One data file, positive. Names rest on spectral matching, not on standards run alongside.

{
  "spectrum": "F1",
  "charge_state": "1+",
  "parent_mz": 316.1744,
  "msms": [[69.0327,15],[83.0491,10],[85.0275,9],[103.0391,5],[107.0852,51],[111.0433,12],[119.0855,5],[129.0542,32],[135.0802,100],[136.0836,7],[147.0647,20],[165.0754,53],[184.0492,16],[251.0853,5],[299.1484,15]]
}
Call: Ion formula probably C15H26NO6+. This ion alone may not settle the call. tR 5.0 min.
Peak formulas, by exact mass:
299.1484 C15H23O6+ loss of NH3
165.0754 C6H13O5+
147.0647 C6H11O4+
135.0802 C9H11O+
129.0542 C6H9O3+
119.0855 C9H11+
111.0433 C6H7O2+
107.0852 C8H11+
103.0391 C4H7O3+
85.0275 C4H5O2+
83.0491 C5H7O+
69.0327 C4H5O+

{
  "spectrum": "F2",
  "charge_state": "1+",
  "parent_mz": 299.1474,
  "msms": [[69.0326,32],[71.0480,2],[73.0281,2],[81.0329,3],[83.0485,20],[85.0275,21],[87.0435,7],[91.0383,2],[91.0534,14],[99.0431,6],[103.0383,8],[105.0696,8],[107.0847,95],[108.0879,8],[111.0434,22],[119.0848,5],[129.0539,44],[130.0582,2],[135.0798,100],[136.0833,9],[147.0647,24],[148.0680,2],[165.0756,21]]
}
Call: Ion C15H23O6+, likely [M+H]+ of C15H22O6; structure open. tR 5.3 min.
Possible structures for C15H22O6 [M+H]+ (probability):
Cc1ccc(C2OCC(O)C(C(O)C(O)CO)O2)cc1C, p=0.14
Cc1ccc(C2OC(CO)C(O)C(C(O)CO)O2)cc1C, p=0.11
Cc1ccc(C2OCC(O)C(C(O)C(O)CO)O2)c(C)c1, p=0.05
other, p=0.70
Peak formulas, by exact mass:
165.0756 C6H13O5+
147.0647 C6H11O4+
135.0798 C9H11O+
129.0539 C6H9O3+
119.0848 C9H11+
111.0434 C6H7O2+
107.0847 C8H11+
105.0696 C8H9+
103.0383 C4H7O3+
99.0431 C5H7O2+
91.0534 C7H7+
87.0435 C4H7O2+
85.0275 C4H5O2+
83.0485 C5H7O+
69.0326 C4H5O+

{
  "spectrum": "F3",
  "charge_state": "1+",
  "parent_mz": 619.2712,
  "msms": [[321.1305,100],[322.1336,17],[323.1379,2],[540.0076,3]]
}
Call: Composition C30H44NaO12+; not identified further. tR 5.3 min.

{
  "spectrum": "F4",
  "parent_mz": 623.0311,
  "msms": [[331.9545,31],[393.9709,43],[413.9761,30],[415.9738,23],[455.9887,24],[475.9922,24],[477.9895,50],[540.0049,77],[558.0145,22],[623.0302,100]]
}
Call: No confident match or formula. tR 13.5 min.

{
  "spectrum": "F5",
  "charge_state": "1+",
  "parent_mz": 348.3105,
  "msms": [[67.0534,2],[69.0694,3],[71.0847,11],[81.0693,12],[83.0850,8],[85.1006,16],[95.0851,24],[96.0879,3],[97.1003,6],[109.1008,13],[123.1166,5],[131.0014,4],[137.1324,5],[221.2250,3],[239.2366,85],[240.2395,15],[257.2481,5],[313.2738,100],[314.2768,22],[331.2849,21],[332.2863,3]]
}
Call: Lipid MG 16:0 (C19H38O4, [M+NH4]+), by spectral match. (monoacylglycerol). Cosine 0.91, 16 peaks. tR 14.6 min.
Peak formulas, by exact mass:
331.2849 C19H39O4+ loss of NH3
313.2738 C19H37O3+ loss of H2O + NH3
257.2481 C16H33O2+ loss of C3H9NO2
239.2366 C16H31O+
221.2250 C16H29+
137.1324 C10H17+
123.1166 C9H15+
109.1008 C8H13+
97.1003 C7H13+
95.0851 C7H11+
85.1006 C6H13+
83.0850 C6H11+
81.0693 C6H9+
71.0847 C5H11+

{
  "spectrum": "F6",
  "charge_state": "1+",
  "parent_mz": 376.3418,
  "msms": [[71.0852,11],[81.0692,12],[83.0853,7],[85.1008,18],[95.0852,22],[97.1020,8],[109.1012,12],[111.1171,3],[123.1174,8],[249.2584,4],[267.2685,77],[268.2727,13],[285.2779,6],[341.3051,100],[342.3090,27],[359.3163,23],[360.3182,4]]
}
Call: C21H42O4, [M+NH4]+: MG 18:0 or an isomer (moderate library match). Belongs to monoacylglycerol. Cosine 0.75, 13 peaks. tR 16.1 min.
Peak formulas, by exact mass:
341.3051 C21H41O3+ loss of H2O + NH3
285.2779 C18H37O2+ loss of C3H9NO2
267.2685 C18H35O+
249.2584 C18H33+
123.1174 C9H15+
111.1171 C8H15+
109.1012 C8H13+
97.1020 C7H13+
95.0852 C7H11+
85.1008 C6H13+
83.0853 C6H11+
81.0692 C6H9+
71.0852 C5H11+

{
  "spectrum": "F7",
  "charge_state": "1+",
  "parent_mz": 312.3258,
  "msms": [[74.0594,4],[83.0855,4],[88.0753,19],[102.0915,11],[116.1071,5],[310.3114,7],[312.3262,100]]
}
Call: Ion C20H42NO+, likely [M+H]+ of C20H41NO; structure open. Likely class: Fatty Acyls. tR 17.6 min.
Possible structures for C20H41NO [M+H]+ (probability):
Icosanamide, CCCCCCCCCCCCCCCCCCCC(N)=O, p=0.50
3,7,11,15-tetramethylhexadecanamide, CC(C)CCCC(C)CCCC(C)CCCC(C)CC(N)=O, p=0.04
other, p=0.46
Peak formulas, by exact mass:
312.3262 C20H42NO+ precursor
116.1071 C6H14NO+
102.0915 C5H12NO+
88.0753 C4H10NO+
83.0855 C6H11+
74.0594 C3H8NO+

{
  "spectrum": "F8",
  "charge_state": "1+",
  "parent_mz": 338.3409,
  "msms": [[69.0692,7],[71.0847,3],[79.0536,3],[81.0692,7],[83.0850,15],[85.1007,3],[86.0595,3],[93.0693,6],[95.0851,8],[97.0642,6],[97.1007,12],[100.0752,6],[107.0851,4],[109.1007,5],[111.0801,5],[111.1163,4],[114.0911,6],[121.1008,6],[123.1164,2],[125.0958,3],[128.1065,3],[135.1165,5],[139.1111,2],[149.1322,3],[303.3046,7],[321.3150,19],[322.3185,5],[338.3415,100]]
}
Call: Composition C22H44NO+; not identified further. Likely class: Fatty Acyls. Possibly formed in the source. tR 18.0 min.
Peak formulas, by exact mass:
338.3415 C22H44NO+ precursor
321.3150 C22H41O+ loss of NH3
303.3046 C22H39+ loss of H2O + NH3
149.1322 C11H17+
139.1111 C9H15O+
135.1165 C10H15+
128.1065 C7H14NO+
125.0958 C8H13O+
123.1164 C9H15+
121.1008 C9H13+
114.0911 C6H12NO+
111.1163 C8H15+
111.0801 C7H11O+
109.1007 C8H13+
107.0851 C8H11+
100.0752 C5H10NO+
97.1007 C7H13+
97.0642 C6H9O+
95.0851 C7H11+
93.0693 C7H9+
86.0595 C4H8NO+
85.1007 C6H13+
83.0850 C6H11+
81.0692 C6H9+
79.0536 C6H7+
71.0847 C5H11+
69.0692 C5H9+

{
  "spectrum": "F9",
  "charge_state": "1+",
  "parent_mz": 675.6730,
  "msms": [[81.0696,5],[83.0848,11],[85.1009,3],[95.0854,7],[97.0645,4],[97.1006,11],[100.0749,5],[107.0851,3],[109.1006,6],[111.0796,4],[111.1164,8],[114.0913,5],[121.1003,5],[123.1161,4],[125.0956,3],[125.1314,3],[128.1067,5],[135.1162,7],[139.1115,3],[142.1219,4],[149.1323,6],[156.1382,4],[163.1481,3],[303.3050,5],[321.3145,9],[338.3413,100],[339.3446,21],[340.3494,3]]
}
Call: Composition C44H87N2O2+; not identified further. Likely class: Fatty Acyls. tR 18.0 min.
Peak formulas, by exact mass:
338.3413 C22H44NO+
321.3145 C22H41O+
303.3050 C22H39+
156.1382 C9H18NO+
149.1323 C11H17+
142.1219 C8H16NO+
135.1162 C10H15+
128.1067 C7H14NO+
121.1003 C9H13+
114.0913 C6H12NO+
111.1164 C8H15+
111.0796 C7H11O+
109.1006 C8H13+
100.0749 C5H10NO+
97.1006 C7H13+
95.0854 C7H11+
83.0848 C6H11+
81.0696 C6H9+

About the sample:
Instrument: impact II
Preparation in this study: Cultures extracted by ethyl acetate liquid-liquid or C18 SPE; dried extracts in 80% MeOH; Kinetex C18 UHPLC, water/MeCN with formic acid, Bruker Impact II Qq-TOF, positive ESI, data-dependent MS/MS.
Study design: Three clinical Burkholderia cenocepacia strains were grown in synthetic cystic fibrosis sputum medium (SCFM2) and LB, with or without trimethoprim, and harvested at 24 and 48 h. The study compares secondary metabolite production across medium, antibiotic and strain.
Run type: standard
Material: monoacylglycerol standard
Data set: Burkholderia trimethoprim SCFM2vsLB
